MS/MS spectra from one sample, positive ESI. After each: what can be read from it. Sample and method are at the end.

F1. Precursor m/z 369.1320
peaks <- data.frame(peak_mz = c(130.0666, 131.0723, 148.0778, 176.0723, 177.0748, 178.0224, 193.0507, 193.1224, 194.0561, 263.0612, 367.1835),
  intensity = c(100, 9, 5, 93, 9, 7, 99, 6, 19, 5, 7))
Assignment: C16H21N2O8+; most likely C16H17NO8 as [M+NH4]+. No structure assigned. Eluted at 176 s.
Annotated peaks: m/z 130.0666 C9H8N+; m/z 148.0778 C9H10NO+; m/z 176.0723 C10H10NO2+ (C6H11NO6 lost); m/z 193.0507 C10H9O4+ (C6H12N2O4 lost); m/z 193.1224 C12H17O2+ (C4H4N2O6 lost)
Structure candidates for C16H17NO8 [M+NH4]+, most likely first: O=C(O)Cc1cn(C2OC(C(=O)O)C(O)C(O)C2O)c2ccccc12 (in silico) (13%); Indolylacetylglucuronide, O=C(Cc1c[nH]c2ccccc12)OC1OC(C(=O)O)C(O)C(O)C1O (5%); other (82%)

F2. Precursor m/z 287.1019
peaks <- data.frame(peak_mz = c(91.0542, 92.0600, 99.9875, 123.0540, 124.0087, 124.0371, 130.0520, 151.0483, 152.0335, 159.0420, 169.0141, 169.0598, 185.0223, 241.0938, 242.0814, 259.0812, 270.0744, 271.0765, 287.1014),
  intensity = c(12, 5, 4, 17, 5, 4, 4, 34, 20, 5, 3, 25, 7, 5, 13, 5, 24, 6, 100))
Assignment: [M+Na]+ of C13H16N2O4: Phenylacetylglutamine, NC(=O)CCC(NC(=O)Cc1ccccc1)C(=O)O. Eluted at 117 s.
Annotated peaks: m/z 123.0540 C4H8N2NaO+ (C9H8O3 lost); m/z 124.0371 C4H7NNaO2+ (C9H9NO2 lost); m/z 130.0520 C5H8NO3+ from *C(CCC(N)=O)C(=O)O; m/z 151.0483 C5H8N2NaO2+ (C8H8O2 lost); m/z 152.0335 C5H7NNaO3+ (C8H9NO lost); m/z 169.0598 C5H10N2NaO3+ (C8H6O lost); m/z 185.0223 C9H6NaO3+ (C4H10N2O lost); m/z 242.0814 C12H13NNaO3+ (CH3NO lost); m/z 270.0744 C13H13NNaO4+ (NH3 lost); m/z 287.1014 precursor
Structure candidates for C13H16N2O4 [M+Na]+, most likely first: Phenylacetylglutamine, NC(=O)CCC(NC(=O)Cc1ccccc1)C(=O)O (95%); other (5%)

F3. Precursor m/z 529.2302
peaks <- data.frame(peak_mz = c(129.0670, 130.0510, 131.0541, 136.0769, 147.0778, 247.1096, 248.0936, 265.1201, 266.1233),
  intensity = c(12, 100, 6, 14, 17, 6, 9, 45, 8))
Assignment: Composition C26H33N4O8+; not identified further. Eluted at 122 s.
Annotated peaks: m/z 129.0670 C5H9N2O2+; m/z 130.0510 C5H8NO3+; m/z 136.0769 C8H10NO+; m/z 147.0778 C5H11N2O3+; m/z 247.1096 C13H15N2O3+; m/z 248.0936 C13H14NO4+; m/z 265.1201 C13H17N2O4+
Structure candidates for C13H16N2O4 [2M+H]+, most likely first: Phenylacetylglutamine, NC(=O)CCC(NC(=O)Cc1ccccc1)C(=O)O (30%); other (70%)

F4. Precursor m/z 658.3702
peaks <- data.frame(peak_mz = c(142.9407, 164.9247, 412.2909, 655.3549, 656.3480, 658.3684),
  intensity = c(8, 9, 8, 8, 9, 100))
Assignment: Not annotated. Eluted at 210 s.

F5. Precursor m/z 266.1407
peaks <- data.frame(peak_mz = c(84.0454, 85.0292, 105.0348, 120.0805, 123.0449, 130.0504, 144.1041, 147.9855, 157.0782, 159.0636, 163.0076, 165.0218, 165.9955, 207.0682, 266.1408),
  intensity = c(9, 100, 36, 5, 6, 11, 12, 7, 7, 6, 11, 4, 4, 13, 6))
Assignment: Composition C14H20NO4+; not identified further. Likely class: Benzene and substituted derivatives. Eluted at 141 s.
Annotated peaks: m/z 84.0454 C4H6NO+ (C10H14O3 lost); m/z 85.0292 C4H5O2+ (C10H15NO2 lost); m/z 105.0348 C7H5O+ (C7H15NO3 lost); m/z 120.0805 C8H10N+ (C6H10O4 lost); m/z 123.0449 C7H7O2+ (C7H13NO2 lost); m/z 130.0504 C5H8NO3+ (C9H12O lost); m/z 144.1041 C7H14NO2+ (C7H6O2 lost); m/z 207.0682 C11H11O4+ (C3H9N lost); m/z 266.1408 precursor
Structure candidates for C14H19NO4 [M+H]+, most likely first: Benzoyl-carnitine, C[N+](C)(C)CC(CC(=O)[O-])OC(=O)c1ccccc1 (30%); other (70%)

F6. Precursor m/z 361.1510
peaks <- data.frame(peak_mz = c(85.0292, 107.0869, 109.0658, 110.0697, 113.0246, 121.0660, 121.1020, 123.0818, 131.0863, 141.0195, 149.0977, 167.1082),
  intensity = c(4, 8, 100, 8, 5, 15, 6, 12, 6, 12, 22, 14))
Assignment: C16H25O9+; most likely C16H24O9 as [M+H]+. No structure assigned. Eluted at 147 s.
Annotated peaks: m/z 85.0292 C4H5O2+; m/z 107.0869 C8H11+; m/z 109.0658 C7H9O+; m/z 113.0246 C5H5O3+; m/z 121.0660 C8H9O+; m/z 121.1020 C9H13+; m/z 123.0818 C8H11O+; m/z 131.0863 C10H11+; m/z 141.0195 C6H5O4+; m/z 149.0977 C10H13O+; m/z 167.1082 C10H15O2+ (C6H10O7 lost)

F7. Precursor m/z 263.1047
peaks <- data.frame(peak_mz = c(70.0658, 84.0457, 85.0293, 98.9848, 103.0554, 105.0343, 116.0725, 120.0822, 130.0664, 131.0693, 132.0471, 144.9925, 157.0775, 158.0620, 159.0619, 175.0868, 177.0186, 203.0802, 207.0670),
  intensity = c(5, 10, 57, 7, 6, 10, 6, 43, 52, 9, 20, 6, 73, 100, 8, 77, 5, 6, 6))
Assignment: C13H15N2O4+; most likely C13H14N2O4 as [M+H]+. No structure assigned. Eluted at 141 s.
Annotated peaks: m/z 70.0658 C4H8N+ (C9H7NO4 lost); m/z 84.0457 C4H6NO+ (C9H9NO3 lost); m/z 85.0293 C4H5O2+ (C9H10N2O2 lost); m/z 103.0554 C8H7+ (C5H8N2O4 lost); m/z 105.0343 C7H5O+ (C6H10N2O3 lost); m/z 116.0725 C5H10NO2+ (C8H5NO2 lost); m/z 120.0822 C8H10N+ (C5H5NO4 lost); m/z 130.0664 C9H8N+ (C4H7NO4 lost); m/z 132.0471 C8H6NO+ (C5H9NO3 lost); m/z 157.0775 C10H9N2+ (C3H6O4 lost); m/z 158.0620 C10H8NO+ (C3H7NO3 lost); m/z 175.0868 C10H11N2O+ (C3H4O3 lost); m/z 177.0186 C9H5O4+ (C4H10N2 lost); m/z 207.0670 C11H11O4+ (C2H4N2 lost)
Structure candidates for C13H14N2O4 [M+H]+, most likely first: 2-acetamido-3-(2-oxo-1,3-dihydroindol-3-yl)propanoic acid, CC(=O)NC(CC1C(=O)Nc2ccccc21)C(=O)O (30%); CC(=O)N1C(C(=O)O)CC2(O)c3ccccc3NC12 (18%); other (52%)

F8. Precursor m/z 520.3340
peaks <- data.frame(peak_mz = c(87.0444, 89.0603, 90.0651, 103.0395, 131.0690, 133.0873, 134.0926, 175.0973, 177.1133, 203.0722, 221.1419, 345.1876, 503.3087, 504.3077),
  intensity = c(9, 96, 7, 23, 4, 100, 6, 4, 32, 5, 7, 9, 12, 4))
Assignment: Level 2: undecaethylene glycol | C22H46O12 | [M+NH4]+ | OCCOCCOCCOCCOCCOCCOCCOCCOCCOCCOCCO. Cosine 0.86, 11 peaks. Eluted at 195 s.
Annotated peaks: m/z 87.0444 C4H7O2+; m/z 89.0603 C4H9O2+ from *CCOCCO; m/z 133.0873 C6H13O3+ from *CCOCCOCCO; m/z 175.0973 C8H15O4+; m/z 177.1133 C8H17O4+ from *CCOCCOCCOCCO; m/z 221.1419 C10H21O5+ from *CCOCCOCCOCCOCCO; m/z 503.3087 C22H47O12+ (NH3 lost)

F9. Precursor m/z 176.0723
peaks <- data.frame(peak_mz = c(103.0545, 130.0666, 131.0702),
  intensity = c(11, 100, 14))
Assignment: C10H10NO2+; most likely C10H9NO2 as [M+H]+. No structure assigned. Eluted at 174 s.
Annotated peaks: m/z 103.0545 C8H7+ (C2H3NO2 lost); m/z 130.0666 C9H8N+ (CH2O2 lost)
Structure candidates for C10H9NO2 [M+H]+, most likely first: Indole-3-acetic acid, O=C(O)Cc1c[nH]c2ccccc12 (50%); other (50%)

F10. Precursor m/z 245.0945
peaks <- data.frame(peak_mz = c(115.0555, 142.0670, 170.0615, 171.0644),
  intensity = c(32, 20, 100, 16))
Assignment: C13H13N2O3+; most likely C13H12N2O3 as [M+H]+. No structure assigned. Eluted at 207 s.
Annotated peaks: m/z 115.0555 C9H7+ (C4H6N2O3 lost); m/z 142.0670 C10H8N+ (C3H5NO3 lost); m/z 170.0615 C11H8NO+ (C2H5NO2 lost)
Structure candidates for C13H12N2O3 [M+H]+, most likely first: Indolyl-3-acryloylglycine, O=C(O)CNC(=O)C=Cc1c[nH]c2ccccc12 (30%); 2-[3-(1H-indol-2-yl)prop-2-enoylamino]acetic acid, O=C(O)CNC(=O)C=Cc1cc2ccccc2[nH]1 (18%); other (52%)

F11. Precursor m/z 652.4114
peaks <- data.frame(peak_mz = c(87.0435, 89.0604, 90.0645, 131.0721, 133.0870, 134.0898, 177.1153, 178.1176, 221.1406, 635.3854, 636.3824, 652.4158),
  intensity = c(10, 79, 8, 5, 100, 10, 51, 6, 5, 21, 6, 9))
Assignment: [M+NH4]+ of C28H58O15. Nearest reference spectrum HO-PEG14-OH, OCCOCCOCCOCCOCCOCCOCCOCCOCCOCCOCCOCCOCCOCCO; the fit is partial, so an isomer is as likely. Eluted at 209 s.
Annotated peaks: m/z 87.0435 C4H7O2+; m/z 89.0604 C4H9O2+; m/z 131.0721 C6H11O3+; m/z 133.0870 C6H13O3+; m/z 177.1153 C8H17O4+; m/z 221.1406 C10H21O5+; m/z 635.3854 C28H59O15+ (NH3 lost); m/z 652.4158 precursor

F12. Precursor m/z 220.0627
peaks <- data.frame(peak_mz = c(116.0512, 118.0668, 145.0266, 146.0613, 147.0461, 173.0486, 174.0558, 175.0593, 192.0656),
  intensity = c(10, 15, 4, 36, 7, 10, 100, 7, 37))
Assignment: C11H10NO4+; most likely C11H9NO4 as [M+H]+. No structure assigned. Eluted at 159 s.
Annotated peaks: m/z 116.0512 C8H6N+ (C3H4O4 lost); m/z 118.0668 C8H8N+ (C3H2O4 lost); m/z 146.0613 C9H8NO+ (C2H2O3 lost); m/z 147.0461 C9H7O2+ (C2H3NO2 lost); m/z 174.0558 C10H8NO2+ (CH2O2 lost); m/z 192.0656 C10H10NO3+ (CO lost)
Structure candidates for C11H9NO4 [M+H]+, most likely first: 4-hydroxy-8-methoxyquinoline-2-carboxylic acid, COc1cccc2c(O)cc(C(=O)O)nc12 (40%); 2-(8-hydroxy-4-oxo-1H-quinolin-2-yl)acetic acid, O=C(O)Cc1cc(=O)c2cccc(O)c2[nH]1 (4%); other (56%)

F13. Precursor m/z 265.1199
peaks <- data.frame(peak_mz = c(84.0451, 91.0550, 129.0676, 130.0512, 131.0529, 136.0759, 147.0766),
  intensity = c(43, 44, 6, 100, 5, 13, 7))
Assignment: [M+H]+, C13H16N2O4, NC(=O)CCC(NC(=O)Cc1ccccc1)C(=O)O, Phenylacetylglutamine [level 2]. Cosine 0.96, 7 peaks. Eluted at 115 s.
Annotated peaks: m/z 84.0451 C4H6NO+ (C9H11NO3 lost); m/z 91.0550 C7H7+ benzyl/tropylium; m/z 129.0676 C5H9N2O2+ (C8H8O2 lost); m/z 130.0512 C5H8NO3+ from *C(CCC(N)=O)C(=O)O; m/z 136.0759 C8H10NO+ from *NC(=O)Cc1ccccc1; m/z 147.0766 C5H11N2O3+ from *NC(CCC(N)=O)C(=O)O

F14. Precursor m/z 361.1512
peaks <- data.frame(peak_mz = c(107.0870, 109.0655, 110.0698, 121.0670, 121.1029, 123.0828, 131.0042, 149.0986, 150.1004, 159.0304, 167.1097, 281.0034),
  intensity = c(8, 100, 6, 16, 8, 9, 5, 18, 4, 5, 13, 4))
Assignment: C16H25O9+; most likely C16H24O9 as [M+H]+. No structure assigned. Eluted at 133 s.
Annotated peaks: m/z 107.0870 C8H11+; m/z 109.0655 C7H9O+; m/z 121.0670 C8H9O+; m/z 121.1029 C9H13+; m/z 123.0828 C8H11O+; m/z 149.0986 C10H13O+; m/z 159.0304 C6H7O5+; m/z 167.1097 C10H15O2+ (C6H10O7 lost)

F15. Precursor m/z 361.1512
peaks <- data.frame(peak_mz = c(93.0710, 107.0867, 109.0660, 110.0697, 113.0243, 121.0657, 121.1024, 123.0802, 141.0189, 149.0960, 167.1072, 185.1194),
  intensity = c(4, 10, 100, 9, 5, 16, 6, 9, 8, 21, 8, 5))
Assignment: C16H25O9+; most likely C16H24O9 as [M+H]+. No structure assigned. Eluted at 134 s.
Annotated peaks: m/z 93.0710 C7H9+; m/z 107.0867 C8H11+; m/z 109.0660 C7H9O+; m/z 113.0243 C5H5O3+; m/z 121.0657 C8H9O+; m/z 121.1024 C9H13+; m/z 123.0802 C8H11O+; m/z 141.0189 C6H5O4+; m/z 149.0960 C10H13O+; m/z 167.1072 C10H15O2+ (C6H10O7 lost); m/z 185.1194 C10H17O3+ (C6H8O6 lost)

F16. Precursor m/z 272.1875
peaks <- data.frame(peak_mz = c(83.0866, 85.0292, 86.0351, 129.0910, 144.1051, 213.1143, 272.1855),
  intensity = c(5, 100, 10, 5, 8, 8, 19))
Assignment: [M+H]+ of CAR 7:1, C14H25NO4 (rule-based lipid annotation). Double-bond position and branching are not determined. Eluted at 185 s.
Annotated peaks: m/z 83.0866 C6H11+ (C8H15NO4 lost); m/z 85.0292 C4H5O2+ (C10H21NO2 lost); m/z 129.0910 C7H13O2+ (C7H13NO2 lost); m/z 144.1051 C7H14NO2+ (C7H12O2 lost); m/z 213.1143 C11H17O4+ (C3H9N lost); m/z 272.1855 precursor

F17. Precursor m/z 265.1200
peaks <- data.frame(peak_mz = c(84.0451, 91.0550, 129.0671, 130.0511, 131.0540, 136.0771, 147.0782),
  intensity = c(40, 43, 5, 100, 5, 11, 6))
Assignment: Putatively Phenylacetylglutamine (C13H16N2O4, [M+H]+): NC(=O)CCC(NC(=O)Cc1ccccc1)C(=O)O. Eluted at 116 s.
Annotated peaks: m/z 84.0451 C4H6NO+ (C9H11NO3 lost); m/z 91.0550 C7H7+ benzyl/tropylium; m/z 129.0671 C5H9N2O2+ (C8H8O2 lost); m/z 130.0511 C5H8NO3+ from *C(CCC(N)=O)C(=O)O; m/z 136.0771 C8H10NO+ from *NC(=O)Cc1ccccc1; m/z 147.0782 C5H11N2O3+ from *NC(CCC(N)=O)C(=O)O

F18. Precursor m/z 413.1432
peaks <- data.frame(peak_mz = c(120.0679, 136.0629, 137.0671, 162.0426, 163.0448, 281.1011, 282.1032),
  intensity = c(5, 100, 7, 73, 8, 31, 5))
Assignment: N6-Threonylcarbamoyladenosine, C15H20N6O8, [M+H]+, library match (level 2). SMILES CC(O)C(NC(=O)Nc1ncnc2c1ncn2C1OC(CO)C(O)C1O)C(=O)O. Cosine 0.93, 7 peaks. Eluted at 138 s.
Annotated peaks: m/z 120.0679 C4H10NO3+ from *NC(C(=O)O)C(C)O

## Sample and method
Source: Homo sapiens
Acquired on: maXis
Study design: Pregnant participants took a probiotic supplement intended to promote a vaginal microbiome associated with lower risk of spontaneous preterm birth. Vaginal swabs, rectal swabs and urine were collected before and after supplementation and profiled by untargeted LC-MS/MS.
Run details: clinical group: pregnant; material: urine; method: C18 RP-UHPLC, positive, Bruker maXis Impact; treatment: after probiotic supplement
Dataset: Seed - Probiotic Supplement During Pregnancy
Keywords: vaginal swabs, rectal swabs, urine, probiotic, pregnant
